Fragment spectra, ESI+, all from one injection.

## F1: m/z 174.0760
60.056 5
70.065 15 C4H8N+
82.065 16 C5H8N+ (loss of C2H4O4)
84.081 6 C5H10N+ (loss of C2H2O4)
100.076 4 C5H10NO+ (loss of C2H2O3)
112.076 6 C6H10NO+ (loss of CH2O3)
114.055 14 C5H8NO2+ (loss of C2H4O2)
115.086 3
116.071 6 C5H10NO2+ (loss of C2H2O2)
128.070 100 C6H10NO2+ (loss of CH2O2)
128.107 13
133.034 5
156.048 3
156.102 8
174.076 24 precursor
Annotation?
Ion C7H12NO4+, likely [M+H]+ of C7H11NO4; structure open. Likely class: Carboxylic acids and derivatives. Estimated probability 0.95. Retention time: 0.3 min.
Ranked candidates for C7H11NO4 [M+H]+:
- 2,6-Piperidinedicarboxylic acid, O=C(O)C1CCCC(C(=O)O)N1: 14%
- not listed: 86%

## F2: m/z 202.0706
70.065 7 C4H8N+
72.081 4 C4H10N+
84.081 7 C5H10N+
86.060 3 C4H8NO+
88.087 4
100.076 4 C5H10NO+
102.055 21 C4H8NO2+
114.091 4 C6H12NO+ (loss of C2O4)
116.070 7 C5H10NO2+ (loss of C3H2O3)
128.070 39 C6H10NO2+ (loss of C2H2O3)
133.034 4
142.050 8 C6H8NO3+ (loss of C2H4O2)
142.086 13
156.065 58 C7H10NO3+ (loss of CH2O2)
156.101 3
156.975 6
161.029 7
174.985 3
179.990 14
184.096 6
198.001 5
202.071 100 precursor
Which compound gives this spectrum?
Ion C8H12NO5+, likely [M+H]+ of C8H11NO5; structure open. Likely class: Carboxylic acids and derivatives. Estimated probability 0.71. Retention time: 0.3 min.

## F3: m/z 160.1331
55.055 12 C4H7+
59.049 2
60.081 32 C3H10N+
70.065 4 C4H8N+ (loss of C4H10O2)
83.049 8 C5H7O+ (loss of C3H11NO)
101.060 55 C5H9O2+ (loss of C3H9N)
103.024 4
113.071 2
114.055 2
114.091 6 C6H12NO+ (loss of C2H6O)
133.034 24
151.045 6
160.133 100 precursor
What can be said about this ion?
The ion is C8H18NO2+. Estimated probability 1.00. Retention time: 0.3 min.

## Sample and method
Sample origin: Mus musculus
Acquired on: Q Exactive
Preparation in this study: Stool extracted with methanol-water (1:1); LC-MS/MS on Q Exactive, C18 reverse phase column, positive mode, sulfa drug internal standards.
This injection: latitude and longitude as deposited: 42.06 N, 87.67 W; sleep: sleep deprivation; strain: C57BL/6N; time: surgery; method: C18 reverse phase, positive mode, Q Exactive; material: stool; treatment: BBS (control); extract: methanol-water (1:1)
Study: ONR Primary - Stool
